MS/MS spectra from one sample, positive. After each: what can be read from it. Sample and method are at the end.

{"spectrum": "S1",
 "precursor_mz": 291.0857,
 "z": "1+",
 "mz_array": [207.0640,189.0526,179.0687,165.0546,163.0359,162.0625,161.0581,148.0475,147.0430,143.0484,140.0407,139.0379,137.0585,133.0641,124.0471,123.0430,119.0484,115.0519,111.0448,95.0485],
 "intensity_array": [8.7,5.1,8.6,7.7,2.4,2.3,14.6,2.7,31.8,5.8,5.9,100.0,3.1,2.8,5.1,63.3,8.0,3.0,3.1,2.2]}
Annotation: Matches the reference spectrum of epicatechin. Formula C15H14O6, ion [M+H]+, structure Oc1cc(O)c2c(c1)OC(c1ccc(O)c(O)c1)C(O)C2. The isomer 3`,4,4`,5,7-Pentahydroxyflavan (Oc1cc(O)c2c(c1)OC(c1ccc(O)c(O)c1)CC2O) fits about as well. Class: Phenylpropanoids and polyketides / Flavonoids. tR 1.7 min.
Assigned peaks: 207.0640: C11H11O4+ loss of C4H4O2; 189.0526: C11H9O3+; 179.0687: C10H11O3+; 165.0546: C9H9O3+; 161.0581: C10H9O2+; 147.0430: C9H7O2+; 143.0484: C10H7O+; 139.0379: C7H7O3+; 133.0641: C9H9O+; 123.0430: C7H7O2+; 119.0484: C8H7O+

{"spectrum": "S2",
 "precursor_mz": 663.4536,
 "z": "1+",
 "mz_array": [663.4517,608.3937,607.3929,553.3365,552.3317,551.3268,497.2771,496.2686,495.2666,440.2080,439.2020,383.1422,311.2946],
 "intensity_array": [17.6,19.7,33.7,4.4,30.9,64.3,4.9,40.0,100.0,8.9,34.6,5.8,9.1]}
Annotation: Neutral formula C42H63O4P ([M+H]+); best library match Tris(2,4-di-tert-butylphenyl)phosphate, SMILES CC(C)(C)c1ccc(OP(=O)(Oc2ccc(C(C)(C)C)cc2C(C)(C)C)Oc2ccc(C(C)(C)C)cc2C(C)(C)C)c(C(C)(C)C)c1. tR 11.8 min.
Assigned peaks: 663.4517: C42H64O4P+ (precursor); 608.3937: C38H57O4P+•; 551.3268: C34H48O4P+; 497.2771: C30H42O4P+; 495.2666: C30H40O4P+; 439.2020: C26H32O4P+

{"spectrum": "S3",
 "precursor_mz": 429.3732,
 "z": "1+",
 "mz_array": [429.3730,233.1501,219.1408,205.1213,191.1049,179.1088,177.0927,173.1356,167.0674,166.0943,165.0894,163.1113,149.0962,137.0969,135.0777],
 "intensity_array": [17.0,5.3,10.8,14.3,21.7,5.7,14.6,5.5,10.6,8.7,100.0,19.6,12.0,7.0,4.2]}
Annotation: Ion formula C29H49O2+; adduct and structure open. Class: Prenol lipids. tR 10.7 min.
Assigned peaks: 429.3730: C29H49O2+ (precursor); 205.1213: C13H17O2+; 191.1049: C12H15O2+; 165.0894: C10H13O2+; 163.1113: C11H15O+; 149.0962: C10H13O+
Ranked candidates for C29H48O2 [M+H]+: Cc1c(C)c2c(c(C)c1O)CCC(C)(C=CCC(C)CCCC(C)CCCC(C)C)O2, p=0.26; not listed, p=0.74

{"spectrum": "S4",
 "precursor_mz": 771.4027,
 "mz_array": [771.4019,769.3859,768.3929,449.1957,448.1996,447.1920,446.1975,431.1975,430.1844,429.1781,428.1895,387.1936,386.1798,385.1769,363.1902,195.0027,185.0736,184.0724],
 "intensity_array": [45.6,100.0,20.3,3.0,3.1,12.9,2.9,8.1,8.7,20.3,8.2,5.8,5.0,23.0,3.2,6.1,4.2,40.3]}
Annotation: Not annotated. tR 8.8 min.

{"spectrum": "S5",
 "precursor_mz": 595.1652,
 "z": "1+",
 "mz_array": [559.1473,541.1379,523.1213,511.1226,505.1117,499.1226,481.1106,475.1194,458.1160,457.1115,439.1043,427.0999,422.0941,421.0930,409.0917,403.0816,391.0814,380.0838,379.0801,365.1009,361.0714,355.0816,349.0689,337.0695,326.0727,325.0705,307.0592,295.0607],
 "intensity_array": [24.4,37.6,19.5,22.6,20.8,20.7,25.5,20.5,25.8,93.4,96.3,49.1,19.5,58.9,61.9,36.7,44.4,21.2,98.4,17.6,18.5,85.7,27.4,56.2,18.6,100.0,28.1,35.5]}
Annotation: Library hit: Vicenin 2; C27H30O15; [M+H]+; O=c1cc(-c2ccc(O)cc2)oc2c(C3OC(CO)C(O)C(O)C3O)c(O)c(C3OC(CO)C(O)C(O)C3O)c(O)c12. Could also be 5,7-dihydroxy-3-(4-hydroxyphenyl)-6,8-bis[3,4,5-trihydroxy-6-(hydroxymethyl)oxan-2-yl]chromen-4-one (O=c1c(-c2ccc(O)cc2)coc2c(C3OC(CO)C(O)C(O)C3O)c(O)c(C3OC(CO)C(O)C(O)C3O)c(O)c12). Compound class: Phenylpropanoids and polyketides / Flavonoids. tR 3.3 min.
Assigned peaks: 523.1213: C27H23O11+ loss of H8O4; 511.1226: C26H23O11+ loss of CH8O4; 499.1226: C25H23O11+ loss of C2H8O4; 481.1106: C25H21O10+; 475.1194: C23H23O11+; 457.1115: C23H21O10+; 439.1043: C16H23O14+; 427.0999: C22H19O9+; 421.0930: C16H21O13+; 403.0816: C16H19O12+; 365.1009: C21H17O6+; 355.0816: C19H15O7+; 337.0695: C19H13O6+; 325.0705: C18H13O6+; 307.0592: C18H11O5+

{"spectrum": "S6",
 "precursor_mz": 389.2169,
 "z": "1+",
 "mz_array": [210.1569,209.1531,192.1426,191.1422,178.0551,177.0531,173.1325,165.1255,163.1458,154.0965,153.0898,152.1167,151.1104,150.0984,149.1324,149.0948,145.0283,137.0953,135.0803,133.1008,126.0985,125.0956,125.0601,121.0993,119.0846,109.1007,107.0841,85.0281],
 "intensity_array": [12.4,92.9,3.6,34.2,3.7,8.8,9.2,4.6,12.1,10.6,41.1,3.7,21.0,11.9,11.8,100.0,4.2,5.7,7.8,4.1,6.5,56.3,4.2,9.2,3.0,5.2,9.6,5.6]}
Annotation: Likely formula C19H32O8 ([M+H]+, ion C19H33O8+). Class: Fatty Acyls. tR 3.2 min.
Assigned peaks: 209.1531: C13H21O2+; 191.1422: C13H19O+; 177.0531: C10H9O3+; 173.1325: C13H17+; 165.1255: C11H17O+; 153.0898: C9H13O2+; 151.1104: C10H15O+; 149.1324: C11H17+; 149.0948: C10H13O+; 145.0283: C9H5O2+; 137.0953: C9H13O+; 135.0803: C9H11O+; 133.1008: C10H13+; 125.0956: C8H13O+; 125.0601: C7H9O2+; 121.0993: C9H13+; 109.1007: C8H13+; 107.0841: C8H11+; 85.0281: C4H5O2+

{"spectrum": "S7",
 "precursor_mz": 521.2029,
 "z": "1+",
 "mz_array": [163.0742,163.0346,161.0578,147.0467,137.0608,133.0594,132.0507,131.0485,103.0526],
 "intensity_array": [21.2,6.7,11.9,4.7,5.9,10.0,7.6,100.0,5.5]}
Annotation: Ion formula C26H33O11+; adduct and structure open. tR 3.3 min.
Assigned peaks: 163.0742: C10H11O2+; 161.0578: C10H9O2+; 131.0485: C9H7O+; 103.0526: C8H7+

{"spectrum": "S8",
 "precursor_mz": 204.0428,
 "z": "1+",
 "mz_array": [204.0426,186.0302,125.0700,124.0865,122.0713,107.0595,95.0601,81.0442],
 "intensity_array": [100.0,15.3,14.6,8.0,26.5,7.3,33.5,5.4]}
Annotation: Likely formula C6H9N3O3S ([M+H]+, ion C6H10N3O3S+). tR 2.9 min.
Assigned peaks: 204.0426: C6H10N3O3S+ (precursor); 125.0700: C6H9N2O+ loss of HNO2S; 124.0865: C6H10N3+ loss of SO3; 122.0713: C6H8N3+ loss of H2O3S; 107.0595: C6H7N2+ loss of H3NO3S; 95.0601: C5H7N2+; 81.0442: C4H5N2+

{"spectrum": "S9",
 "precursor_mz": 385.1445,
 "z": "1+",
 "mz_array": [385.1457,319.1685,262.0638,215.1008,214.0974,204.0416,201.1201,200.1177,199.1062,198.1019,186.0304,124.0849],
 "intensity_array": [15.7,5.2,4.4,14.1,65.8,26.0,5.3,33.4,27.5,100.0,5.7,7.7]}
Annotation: Likely formula C18H20N6O2S ([M+H]+, ion C18H21N6O2S+). Class: Benzene and substituted derivatives. tR 4.9 min.
Assigned peaks: 385.1457: C18H21N6O2S+ (precursor); 262.0638: C12H12N3O2S+; 200.1177: C12H14N3+
Ranked candidates for C18H20N6O2S [M+H]+: Cc1cc(C)nc(Nc2ccc(S(=O)(=O)Nc3nc(C)cc(C)n3)cc2)n1 (in silico), p=0.23; not listed, p=0.77

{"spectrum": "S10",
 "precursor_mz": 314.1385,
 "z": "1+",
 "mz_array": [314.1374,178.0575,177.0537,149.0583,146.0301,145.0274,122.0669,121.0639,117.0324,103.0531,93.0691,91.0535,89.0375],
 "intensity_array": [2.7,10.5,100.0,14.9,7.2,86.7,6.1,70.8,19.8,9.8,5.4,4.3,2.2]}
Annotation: Level 2: feruloyltyramine | C18H19NO4 | [M+H]+ | COc1cc(C=CC(=O)NCCc2ccc(O)cc2)ccc1O. tR 4.4 min.
Assigned peaks: 314.1374: C18H20NO4+ (precursor); 177.0537: C10H9O3+ feruloyl acylium; 149.0583: C9H9O2+ from *C=Cc1ccc(O)c(OC)c1; 145.0274: C9H5O2+; 121.0639: C8H9O+ from *CCc1ccc(O)cc1; 117.0324: C8H5O+; 103.0531: C8H7+; 93.0691: C7H9+; 91.0535: C7H7+ benzyl/tropylium; 89.0375: C7H5+

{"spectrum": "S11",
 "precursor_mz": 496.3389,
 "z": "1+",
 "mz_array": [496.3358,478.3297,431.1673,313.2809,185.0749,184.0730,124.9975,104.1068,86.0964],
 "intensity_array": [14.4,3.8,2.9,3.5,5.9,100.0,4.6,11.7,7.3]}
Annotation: Level 3: LPC 16:0 | C24H50NO7P | [M+H]+. tR 7.0 min.
Assigned peaks: 496.3358: C24H51NO7P+ (precursor); 184.0730: C5H15NO4P+; 104.1068: C5H14NO+; 86.0964: C5H12N+

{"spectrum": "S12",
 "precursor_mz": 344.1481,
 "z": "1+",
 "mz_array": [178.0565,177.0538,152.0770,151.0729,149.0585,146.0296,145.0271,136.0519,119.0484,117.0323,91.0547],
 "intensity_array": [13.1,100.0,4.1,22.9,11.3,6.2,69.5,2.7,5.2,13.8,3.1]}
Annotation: [M+H]+ of n-feruloyl-3-methoxytyramine (C19H21NO5); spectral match. COc1cc(C=CC(O)=NCCc2ccc(O)c(OC)c2)ccc1O. tR 4.5 min.
Assigned peaks: 177.0538: C10H9O3+; 149.0585: C9H9O2+; 145.0271: C9H5O2+; 119.0484: C8H7O+; 117.0323: C8H5O+

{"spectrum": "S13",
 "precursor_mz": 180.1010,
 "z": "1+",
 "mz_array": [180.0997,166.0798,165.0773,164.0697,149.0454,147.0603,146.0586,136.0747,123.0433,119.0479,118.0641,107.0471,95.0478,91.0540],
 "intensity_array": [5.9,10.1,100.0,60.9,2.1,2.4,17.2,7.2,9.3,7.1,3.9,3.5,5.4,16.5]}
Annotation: Ion formula C10H14NO2+; adduct and structure open. tR 0.3 min.
Assigned peaks: 180.0997: C10H14NO2+ (precursor); 165.0773: C9H11NO2+•; 164.0697: C9H10NO2+ loss of CH4; 146.0586: C9H8NO+ loss of CH6O; 136.0747: C8H10NO+ loss of C2H4O; 123.0433: C7H7O2+ loss of C3H7N; 119.0479: C8H7O+ loss of C2H7NO; 95.0478: C6H7O+ loss of C4H7NO; 91.0540: C7H7+ loss of C3H7NO2
Ranked candidates for C10H13NO2 [M+H]+: 2-[4-(dimethylamino)phenyl]acetic acid, CN(C)c1ccc(CC(=O)O)cc1, p=0.10; not listed, p=0.90

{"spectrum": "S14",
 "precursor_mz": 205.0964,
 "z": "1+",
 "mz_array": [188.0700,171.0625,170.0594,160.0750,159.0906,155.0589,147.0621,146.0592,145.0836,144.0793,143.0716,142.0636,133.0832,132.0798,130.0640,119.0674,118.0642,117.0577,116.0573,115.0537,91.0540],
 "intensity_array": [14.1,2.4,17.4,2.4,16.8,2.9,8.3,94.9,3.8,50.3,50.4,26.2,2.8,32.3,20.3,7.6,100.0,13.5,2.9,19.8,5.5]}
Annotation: Level 2: Tryptophan | C11H12N2O2 | [M+H]+ | NC(Cc1c[nH]c2ccccc12)C(=O)O. tR 0.9 min.
Assigned peaks: 188.0700: C11H10NO2+ loss of NH3; 170.0594: C11H8NO+ loss of H2O + NH3; 159.0906: C10H11N2+ tryptophan immonium; 146.0592: C9H8NO+ loss of C2H5NO; 144.0793: C10H10N+ loss of CH3NO2; 143.0716: C10H9N+•; 142.0636: C10H8N+ loss of CH5NO2; 132.0798: C9H10N+ from *Cc1c[nH]c2ccccc12; 130.0640: C9H8N+ indolylmethyl (quinolinium); 118.0642: C8H8N+ from *c1c[nH]c2ccccc12; 117.0577: C8H7N+•; 115.0537: C9H7+ loss of C2H6N2O2; 91.0540: C7H7+

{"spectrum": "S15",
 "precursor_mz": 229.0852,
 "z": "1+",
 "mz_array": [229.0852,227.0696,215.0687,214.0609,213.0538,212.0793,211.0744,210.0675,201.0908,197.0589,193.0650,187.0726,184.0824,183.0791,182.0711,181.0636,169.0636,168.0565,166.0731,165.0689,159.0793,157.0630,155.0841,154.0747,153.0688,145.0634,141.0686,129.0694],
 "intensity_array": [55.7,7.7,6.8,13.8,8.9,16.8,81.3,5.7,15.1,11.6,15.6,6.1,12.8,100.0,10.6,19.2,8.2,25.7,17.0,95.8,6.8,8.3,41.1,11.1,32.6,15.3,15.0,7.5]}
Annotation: Ion formula C14H13O3+; adduct and structure open. tR 3.7 min.
Assigned peaks: 229.0852: C14H13O3+ (precursor); 215.0687: C13H11O3+ loss of CH2; 214.0609: C13H10O3+•; 213.0538: C13H9O3+ loss of CH4; 211.0744: C14H11O2+ loss of H2O; 201.0908: C13H13O2+ loss of CO; 197.0589: C13H9O2+ loss of CH4O; 193.0650: C14H9O+ loss of 2 H2O; 183.0791: C13H11O+ loss of CH2O2; 182.0711: C13H10O+•; 181.0636: C13H9O+ loss of CH4O2; 169.0636: C12H9O+ loss of C2H4O2; 168.0565: C12H8O+•; 165.0689: C13H9+ loss of CH2O2 + H2O; 159.0793: C11H11O+ loss of C3H2O2; 157.0630: C11H9O+ loss of C3H4O2; 155.0841: C12H11+ loss of C2H2O3; 153.0688: C12H9+ loss of C2H4O3; 145.0634: C10H9O+ loss of C4H4O2; 141.0686: C11H9+ loss of C3H4O3; 129.0694: C10H9+

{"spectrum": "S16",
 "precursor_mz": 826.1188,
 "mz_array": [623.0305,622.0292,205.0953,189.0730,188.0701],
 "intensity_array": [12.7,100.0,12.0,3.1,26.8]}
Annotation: Not annotated. tR 0.9 min.

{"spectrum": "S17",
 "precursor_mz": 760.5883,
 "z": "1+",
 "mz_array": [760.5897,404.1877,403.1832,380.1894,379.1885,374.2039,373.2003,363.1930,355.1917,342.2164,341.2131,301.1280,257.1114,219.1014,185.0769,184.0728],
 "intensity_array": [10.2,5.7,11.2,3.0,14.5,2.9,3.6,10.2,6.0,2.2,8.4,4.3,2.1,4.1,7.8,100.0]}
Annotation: Level 3: PC 34:1 | C42H82NO8P | [M+H]+. tR 8.7 min.
Assigned peaks: 760.5897: C42H83NO8P+ (precursor); 403.1832: C19H32O7P+; 219.1014: C13H15O3+; 184.0728: C5H15NO4P+

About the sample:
Source given for the study: food metagenome
Instrument: maXis
Material: food and beverage
Method: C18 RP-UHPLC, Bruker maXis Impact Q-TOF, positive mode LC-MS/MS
Extract: ethanol
Dataset: Global Foodomics dataset 3500
